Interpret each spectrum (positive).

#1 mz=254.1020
69.0698 [52] [C5H9+] 81.0697 [81] [C6H9+] 83.0854 [41] [C6H11+] 95.0853 [80] [C7H11+] 97.1011 [43] [C7H13+] 172.0754 [86] [C11H10NO+ loss of CH6O4] 176.0698 [42] [C10H10NO2+ loss of C2H6O3] 190.0857 [332] [C11H12NO2+ loss of CH2O2 + H2O]
200.0704 [53] [C12H10NO2+ loss of 3 H2O] 208.0955 [45] [C11H14NO3+ loss of CH2O2] 212.1276 [42] 218.0806 [1000] [C12H12NO3+ loss of 2 H2O] 219.0837 [59] 236.0904 [49] [C12H14NO4+ loss of H2O] 254.1012 [195] [C12H16NO5+ precursor]
Result: Ion formula C12H16NO5+; adduct and structure open. Retention time: 2.0 min.
Structure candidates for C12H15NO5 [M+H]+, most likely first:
  O=Cc1ccc2n1CC1(CC(O)C(O)CO1)OC2, p=12%
  not listed, p=88%

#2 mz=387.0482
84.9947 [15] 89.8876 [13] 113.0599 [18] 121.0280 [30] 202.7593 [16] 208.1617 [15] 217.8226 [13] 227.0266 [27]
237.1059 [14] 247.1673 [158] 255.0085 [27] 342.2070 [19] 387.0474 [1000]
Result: Unassigned. Retention time: 2.0 min.

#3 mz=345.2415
67.0542 [177] [C5H7+] 69.0697 [151] [C5H9+] 81.0333 [98] [C5H5O+] 81.0698 [229] [C6H9+] 93.0699 [153] [C7H9+] 95.0489 [1000] [C6H7O+] 95.0854 [262] [C7H11+] 105.0696 [105] [C8H9+]
107.0852 [258] [C8H11+] 109.1010 [832] [C8H13+] 119.0852 [162] [C9H11+] 121.0281 [96] [C7H5O2+] 121.1011 [299] 123.0438 [808] [C7H7O2+] 125.0597 [203] [C7H9O2+] 133.1004 [123] [C10H13+]
135.1165 [322] [C10H15+] 141.0545 [142] [C7H9O3+] 145.1008 [187] [C11H13+] 147.1165 [180] [C11H15+] 149.1321 [135] [C11H17+] 155.0699 [585] [C8H11O3+] 157.1006 [97] [C12H13+] 175.1114 [103] [C12H15O+]
185.1321 [119] [C14H17+] 187.1475 [152] [C14H19+] 189.1635 [344] [C14H21+] 191.1790 [336] [C14H23+] 201.1630 [189] [C15H21+] 231.1376 [125] [C15H19O2+] 235.1325 [107] [C14H19O3+] 267.2101 [104] [C20H27+ loss of C2H6O3]
295.2048 [315] [C21H27O+ loss of CH6O2] 313.2147 [187] [C21H29O2+ loss of CH4O] 327.2310 [237] [C22H31O2+ loss of H2O] 345.2407 [364] [C22H33O3+ precursor]
Result: Ion formula C22H33O3+; adduct and structure open. Likely class: Prenol lipids. Retention time: 2.1 min.

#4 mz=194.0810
57.0337 [112] [C3H5O+] 67.0177 [53] [C4H3O+] 67.0542 [73] [C5H7+] 69.0698 [83] [C5H9+] 79.0541 [100] [C6H7+] 81.0333 [61] [C5H5O+] 81.0697 [374] [C6H9+] 85.0283 [50] [C4H5O2+]
95.0489 [310] [C6H7O+ loss of C4H5NO2] 95.0853 [75] [C7H11+ loss of C3HNO3] 97.0282 [454] [C5H5O2+ loss of C5H7NO] 105.0697 [89] [C8H9+ loss of C2H3NO3] 109.0646 [416] [C7H9O+ loss of C3H3NO2] 112.0754 [133] [C6H10NO+ loss of C4H2O2] 113.9634 [109] 119.0488 [42] [C8H7O+ loss of C2H5NO2]
122.0961 [108] [C8H12N+ loss of C2O3] 123.0437 [192] [C7H7O2+ loss of C3H5NO] 123.0801 [60] [C8H11O+ loss of C2HNO2] 125.0230 [85] [C6H5O3+ loss of C4H7N] 128.0340 [70] [C5H6NO3+ loss of C5H6] 131.9741 [57] 133.0645 [158] [C9H9O+ loss of CH3NO2] 135.0439 [47] [C8H7O2+ loss of C2H5NO]
136.0389 [157] [C7H6NO2+ loss of C3H6O] 137.0594 [1000] [C8H9O2+ loss of C2H3NO] 140.0338 [112] [C6H6NO3+ loss of C4H6] 150.0910 [200] [C9H12NO+ loss of CO2] 151.0750 [180] [C9H11O2+ loss of HNCO] 153.0907 [45] 154.0494 [91] [C7H8NO3+ loss of C3H4] 154.0856 [50]
161.0592 [128] 178.0858 [716] 179.0698 [201] 179.0886 [47]
Result: Ion formula C10H12NO3+; adduct and structure open. Retention time: 2.1 min.

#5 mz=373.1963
72.0806 [88] [C4H10N+] 84.0806 [271] [C5H10N+] 98.0962 [57] [C6H12N+] 101.0594 [31] [C5H9O2+] 124.0753 [31] [C7H10NO+] 129.0543 [125] [C6H9O3+] 146.0809 [62] [C6H12NO3+] 147.0648 [81] [C6H11O4+]
156.1012 [69] [C8H14NO2+] 179.1539 [150] [C11H19N2+] 200.1276 [75] [C10H18NO3+] 210.1120 [155] [C11H16NO3+] 218.1379 [105] [C10H20NO4+] 225.1592 [717] [C12H21N2O2+] 226.1632 [55] 228.1221 [318] [C11H18NO4+]
246.1329 [622] [C11H20NO5+] 247.1364 [53] 253.1540 [249] [C13H21N2O3+] 265.1537 [166] [C14H21N2O3+] 327.1902 [681] [C16H27N2O5+ loss of CH2O2] 328.1945 [71] 333.1721 [31] 345.2010 [629] [C16H29N2O6+ loss of CO]
345.2426 [29] 346.2042 [67] 355.1859 [172] [C17H27N2O6+ loss of H2O] 373.1959 [1000] [C17H29N2O7+ precursor]
Result: Ion formula C17H29N2O7+; adduct and structure open. Retention time: 2.1 min.

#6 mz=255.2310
55.0544 [276] [C4H7+] 57.0701 [910] [C4H9+] 60.0446 [305] 67.0542 [328] [C5H7+] 69.0698 [1000] [C5H9+] 71.0855 [583] [C5H11+] 81.0697 [688] [C6H9+] 83.0853 [866] [C6H11+]
85.1010 [294] [C6H13+] 93.0697 [367] [C7H9+] 95.0853 [773] [C7H11+] 97.0647 [435] [C6H9O+] 97.1010 [709] [C7H13+] 99.0438 [251] [C5H7O2+] 107.0853 [462] [C8H11+] 109.1011 [449] [C8H13+]
111.0805 [345] [C7H11O+] 121.1008 [590] 122.0598 [602] 123.1163 [303] [C9H15+] 135.1163 [699] [C10H15+] 139.1115 [269] [C9H15O+] 140.0703 [260] 149.1322 [413]
163.1479 [317] 166.0494 [270] 167.1427 [269] [C11H19O+ loss of C5H12O] 173.0953 [319] 177.1025 [872] 191.0892 [281] 191.1065 [368] 195.1130 [400]
219.0839 [709] 219.2106 [574] [C16H27+ loss of 2 H2O] 233.0103 [260] 237.1228 [635]
Result: Ion formula C16H31O2+; adduct and structure open. Retention time: 2.1 min.

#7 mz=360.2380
76.0756 [101] [C3H10NO+] 81.0698 [92] [C6H9+] 84.0805 [67] [C5H10N+] 116.1068 [1000] [C6H14NO+] 123.1166 [272] [C9H15+] 142.1223 [64] [C8H16NO+] 145.0481 [51] 159.0650 [41] [C7H11O4+]
216.1225 [151] [C10H18NO4+] 319.1937 [40] 337.2039 [50] 360.2376 [524] [C18H34NO6+ precursor]
Result: Likely formula C18H33NO6 ([M+H]+, ion C18H34NO6+). Retention time: 2.1 min.

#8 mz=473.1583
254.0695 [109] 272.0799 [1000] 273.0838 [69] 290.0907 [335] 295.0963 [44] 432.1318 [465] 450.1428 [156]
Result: No confident match or formula. Retention time: 2.2 min.

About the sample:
Organism: Alternaria
Instrument: Q Exactive
Material: fungal culture extract
Method: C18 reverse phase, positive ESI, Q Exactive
Time: 3 weeks
Extract: ethyl acetate
Title: Chemical and Genetic Fungal Diversity
Repository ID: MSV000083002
